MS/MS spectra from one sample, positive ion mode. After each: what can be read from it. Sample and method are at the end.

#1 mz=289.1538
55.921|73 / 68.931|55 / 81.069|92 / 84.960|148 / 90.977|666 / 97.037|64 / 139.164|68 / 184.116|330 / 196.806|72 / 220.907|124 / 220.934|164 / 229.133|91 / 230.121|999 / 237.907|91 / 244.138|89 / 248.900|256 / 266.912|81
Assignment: No confident match or formula. Elutes at 3.8 min.

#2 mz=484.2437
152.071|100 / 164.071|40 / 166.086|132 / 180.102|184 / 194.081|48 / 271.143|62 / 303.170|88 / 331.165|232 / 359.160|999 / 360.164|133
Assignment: Likely formula C26H33N3O6 ([M+H]+, ion C26H34N3O6+). Class: Tetrapyrroles and derivatives. (p = 0.94). Elutes at 4.2 min.

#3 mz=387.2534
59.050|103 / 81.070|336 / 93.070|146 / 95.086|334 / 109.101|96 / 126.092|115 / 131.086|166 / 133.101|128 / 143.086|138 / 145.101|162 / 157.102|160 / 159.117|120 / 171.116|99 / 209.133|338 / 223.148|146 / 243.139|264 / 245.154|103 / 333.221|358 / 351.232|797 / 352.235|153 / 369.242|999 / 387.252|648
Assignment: Composition C24H35O4+; not identified further. Class: Steroids and steroid derivatives. (p = 1.00). Elutes at 3.9 min.

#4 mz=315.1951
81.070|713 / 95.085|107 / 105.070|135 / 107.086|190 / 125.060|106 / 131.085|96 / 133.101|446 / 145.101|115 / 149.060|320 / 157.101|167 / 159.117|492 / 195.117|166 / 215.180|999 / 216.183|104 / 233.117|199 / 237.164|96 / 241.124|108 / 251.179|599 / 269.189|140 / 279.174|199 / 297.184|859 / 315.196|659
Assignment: Composition C20H27O3+; not identified further. (p = 0.99). Elutes at 3.7 min.

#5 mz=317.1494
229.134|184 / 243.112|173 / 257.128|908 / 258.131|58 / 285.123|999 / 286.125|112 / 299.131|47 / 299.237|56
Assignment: Composition C17H21N2O4+; not identified further. (p = 0.99). Elutes at 4.2 min.

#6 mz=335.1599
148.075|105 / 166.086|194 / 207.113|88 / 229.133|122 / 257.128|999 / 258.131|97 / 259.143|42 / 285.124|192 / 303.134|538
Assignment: Likely formula C17H22N2O5 ([M+H]+, ion C17H23N2O5+). (p = 0.95). Elutes at 3.6 min.

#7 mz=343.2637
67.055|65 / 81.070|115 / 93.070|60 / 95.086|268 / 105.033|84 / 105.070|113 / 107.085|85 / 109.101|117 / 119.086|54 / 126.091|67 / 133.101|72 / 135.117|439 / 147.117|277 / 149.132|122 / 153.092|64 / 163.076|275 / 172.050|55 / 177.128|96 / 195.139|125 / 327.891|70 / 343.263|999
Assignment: Composition C23H35O2+; not identified further. (p = 0.98). Elutes at 4.0 min.
Candidates, with the chance of each: CC(CCC(=O)O)C1CCC2C3CC=C4CC(O)CCC4C3CCC12C as [M+H-H2O]+ (0.11); CC12CCC=CC1C=CC1C2CCC2(C)C(CCCC(=O)O)CCC12 as [M+H]+ (0.07); none of these (0.82)

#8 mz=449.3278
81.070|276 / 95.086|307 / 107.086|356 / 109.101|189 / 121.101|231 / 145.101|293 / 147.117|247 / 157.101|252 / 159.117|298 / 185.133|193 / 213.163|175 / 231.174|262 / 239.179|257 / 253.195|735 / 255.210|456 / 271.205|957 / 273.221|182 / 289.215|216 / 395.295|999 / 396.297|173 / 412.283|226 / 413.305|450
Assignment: Composition C27H45O5+; not identified further. (p = 1.00). Elutes at 4.1 min.
Candidates, with the chance of each: CC(CCC(O)C(C)C1C(O)CC2C3C(O)CC4CC(O)CCC4(C)C3CCC21C)C(=O)O as [M+H-H2O]+ (0.17); CC(CCC(O)C(C)C1CCC2C3C(O)CC4CC(O)CCC4(C)C3CC(O)C12C)C(=O)O as [M+H-H2O]+ (0.09); CC1CCC(C(C)C2CCC3C4C(O)CC5CC(O)CCC5(C)C4CC(O)C23C)OC1=O as [M+H]+ (0.03); CC(CCC(O)C(C)C(=O)O)C1C(O)CC2C3C(O)CC4CC(O)CCC4(C)C3CCC21C as [M+H-H2O]+ (0.03); none of these (0.68)

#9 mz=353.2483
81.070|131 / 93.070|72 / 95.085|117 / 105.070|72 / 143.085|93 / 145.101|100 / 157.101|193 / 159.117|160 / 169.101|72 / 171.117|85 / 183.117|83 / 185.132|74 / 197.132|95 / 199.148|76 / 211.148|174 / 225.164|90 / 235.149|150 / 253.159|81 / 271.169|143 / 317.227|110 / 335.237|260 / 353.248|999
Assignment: Composition C24H33O2+; not identified further. Class: Steroids and steroid derivatives. Possibly formed in the source. (p = 0.99). Elutes at 4.0 min.

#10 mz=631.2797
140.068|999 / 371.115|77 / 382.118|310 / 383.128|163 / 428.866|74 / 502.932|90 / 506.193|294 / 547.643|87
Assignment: No confident match or formula. Elutes at 3.9 min.

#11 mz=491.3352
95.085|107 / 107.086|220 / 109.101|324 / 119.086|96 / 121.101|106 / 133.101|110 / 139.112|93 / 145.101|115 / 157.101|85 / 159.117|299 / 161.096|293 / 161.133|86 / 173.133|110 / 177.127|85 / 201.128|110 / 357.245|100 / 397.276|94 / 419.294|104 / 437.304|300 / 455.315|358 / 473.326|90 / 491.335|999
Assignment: Best ion formula, uncertain: C29H47O6+. (p = 0.64). Elutes at 3.9 min.

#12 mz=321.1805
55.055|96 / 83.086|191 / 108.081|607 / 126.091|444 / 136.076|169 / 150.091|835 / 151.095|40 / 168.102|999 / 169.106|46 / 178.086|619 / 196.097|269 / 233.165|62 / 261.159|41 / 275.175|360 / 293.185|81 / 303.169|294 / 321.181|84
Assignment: Likely formula C17H24N2O4 ([M+H]+, ion C17H25N2O4+). (p = 0.92). Elutes at 3.7 min.

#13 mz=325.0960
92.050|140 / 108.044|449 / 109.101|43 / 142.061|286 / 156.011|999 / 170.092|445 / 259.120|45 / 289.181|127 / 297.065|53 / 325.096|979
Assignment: Likely formula C13H16N4O4S ([M+H]+, ion C13H17N4O4S+). Class: Benzene and substituted derivatives. (p = 0.98). Elutes at 4.1 min.
Candidates for C13H16N4O4S [M+H]+, with the chance of each: CCOc1nc(NS(=O)(=O)c2ccc(N)cc2)cc(OC)n1 (in silico) (0.09); CCOc1cc(NS(=O)(=O)c2ccc(N)cc2)nc(OC)n1 (in silico) (0.05); CCOc1cc(OC)nc(NS(=O)(=O)c2ccc(N)cc2)n1 (in silico) (0.03); none of these (0.83)

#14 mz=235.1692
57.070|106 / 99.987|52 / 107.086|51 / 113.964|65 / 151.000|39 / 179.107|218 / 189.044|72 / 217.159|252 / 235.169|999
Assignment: Composition C15H23O2+; not identified further. (p = 1.00). Elutes at 3.7 min.

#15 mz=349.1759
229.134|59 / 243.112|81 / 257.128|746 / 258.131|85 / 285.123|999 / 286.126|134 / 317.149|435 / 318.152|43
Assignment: Likely formula C18H24N2O5 ([M+H]+, ion C18H25N2O5+). (p = 0.94). Elutes at 4.2 min.

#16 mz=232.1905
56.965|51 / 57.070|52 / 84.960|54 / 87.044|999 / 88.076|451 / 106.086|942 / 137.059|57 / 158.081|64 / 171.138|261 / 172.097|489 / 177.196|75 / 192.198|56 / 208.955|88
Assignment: Composition C12H26NO3+; not identified further. (p = 1.00). Elutes at 3.9 min.
Candidates for C12H25NO3 [M+H]+, with the chance of each: N,N-bis(2-hydroxyethyl)octanamide, CCCCCCCC(=O)N(CCO)CCO (0.44); none of these (0.56)

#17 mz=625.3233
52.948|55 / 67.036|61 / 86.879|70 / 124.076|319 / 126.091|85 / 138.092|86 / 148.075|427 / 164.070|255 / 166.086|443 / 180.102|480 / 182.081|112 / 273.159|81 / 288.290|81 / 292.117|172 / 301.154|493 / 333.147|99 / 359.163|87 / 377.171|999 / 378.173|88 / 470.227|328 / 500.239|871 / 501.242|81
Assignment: Likely formula C33H44N4O8 ([M+H]+, ion C33H45N4O8+). Class: Tetrapyrroles and derivatives. (p = 0.96). Elutes at 4.1 min.

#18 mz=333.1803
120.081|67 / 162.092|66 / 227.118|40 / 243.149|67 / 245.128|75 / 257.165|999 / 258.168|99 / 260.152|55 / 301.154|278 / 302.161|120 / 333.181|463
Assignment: Likely formula C18H24N2O4 ([M+H]+, ion C18H25N2O4+). (p = 0.98). Elutes at 3.9 min.

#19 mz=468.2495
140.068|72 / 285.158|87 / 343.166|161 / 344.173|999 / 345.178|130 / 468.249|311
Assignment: Composition C26H34N3O5+; not identified further. Possibly formed in the source. (p = 0.92). Elutes at 3.6 min.

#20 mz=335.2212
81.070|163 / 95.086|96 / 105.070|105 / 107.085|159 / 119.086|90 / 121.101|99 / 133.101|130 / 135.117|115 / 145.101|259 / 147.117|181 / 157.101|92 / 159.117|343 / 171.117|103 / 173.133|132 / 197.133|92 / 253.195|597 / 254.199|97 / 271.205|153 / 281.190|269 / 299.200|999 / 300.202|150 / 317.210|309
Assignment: Level 3: related to the [M+H]+ ion of 12-Ketolithocholic acid, CC(CCC(=O)O)C1CCC2C3CCC4CC(O)CCC4(C)C3CC(=O)C12C, with -C4H8 (-56.0626 Da). (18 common, 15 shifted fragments) So [M+H]+ of C20H30O4. Treat the relationship as a lead only. Elutes at 3.6 min.

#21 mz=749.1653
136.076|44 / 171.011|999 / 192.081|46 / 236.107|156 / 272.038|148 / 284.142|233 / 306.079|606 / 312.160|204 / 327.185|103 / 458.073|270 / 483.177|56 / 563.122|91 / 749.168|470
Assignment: Putatively Acid Blue 9 (C37H36N2O9S3, [M+H]+): CCN(Cc1cccc(S(=O)(=O)[O-])c1)c1ccc(C(=C2C=CC(=[N+](CC)Cc3cccc(S(=O)(=O)O)c3)C=C2)c2ccccc2S(=O)(=O)O)cc1. Belongs to Benzenoids > Benzene and substituted derivatives. Elutes at 4.2 min.

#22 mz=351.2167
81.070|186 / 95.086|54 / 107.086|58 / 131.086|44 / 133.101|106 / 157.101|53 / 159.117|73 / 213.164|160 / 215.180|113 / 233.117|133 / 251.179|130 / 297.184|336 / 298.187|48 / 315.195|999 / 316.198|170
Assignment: Composition C20H31O5+; not identified further. (p = 1.00). Elutes at 3.7 min.

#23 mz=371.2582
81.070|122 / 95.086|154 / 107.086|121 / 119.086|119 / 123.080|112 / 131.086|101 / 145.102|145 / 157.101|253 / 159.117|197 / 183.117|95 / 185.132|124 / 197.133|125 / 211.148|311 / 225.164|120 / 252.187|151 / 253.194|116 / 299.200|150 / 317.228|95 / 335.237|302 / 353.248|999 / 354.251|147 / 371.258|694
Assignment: Composition C24H35O3+; not identified further. (p = 1.00). Elutes at 3.7 min.

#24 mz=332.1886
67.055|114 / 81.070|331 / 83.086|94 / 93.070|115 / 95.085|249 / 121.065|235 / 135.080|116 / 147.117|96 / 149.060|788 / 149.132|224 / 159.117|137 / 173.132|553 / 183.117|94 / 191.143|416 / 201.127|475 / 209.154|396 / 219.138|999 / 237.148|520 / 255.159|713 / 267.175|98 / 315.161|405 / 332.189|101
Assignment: Composition C16H30NO4S+; not identified further. (p = 0.90). Elutes at 3.9 min.

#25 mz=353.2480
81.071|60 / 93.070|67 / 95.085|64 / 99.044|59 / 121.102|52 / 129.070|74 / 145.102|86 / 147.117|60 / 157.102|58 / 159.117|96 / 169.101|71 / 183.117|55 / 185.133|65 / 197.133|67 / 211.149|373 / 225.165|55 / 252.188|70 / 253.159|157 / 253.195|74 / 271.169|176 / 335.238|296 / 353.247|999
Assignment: Composition C24H33O2+; not identified further. Class: Steroids and steroid derivatives. Possibly formed in the source. (p = 1.00). Elutes at 3.6 min.

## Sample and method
Organism or sample type: Mus musculus
Mass spectrometer: Q Exactive
Study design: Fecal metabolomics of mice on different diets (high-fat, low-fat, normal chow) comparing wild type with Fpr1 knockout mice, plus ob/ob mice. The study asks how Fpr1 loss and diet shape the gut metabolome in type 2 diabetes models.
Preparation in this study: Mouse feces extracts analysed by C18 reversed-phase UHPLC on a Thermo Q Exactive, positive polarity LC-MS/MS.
Material: feces
Medium: high-fat diet
Genotype: Fpr1 knockout
Study: SEED - Fpr1
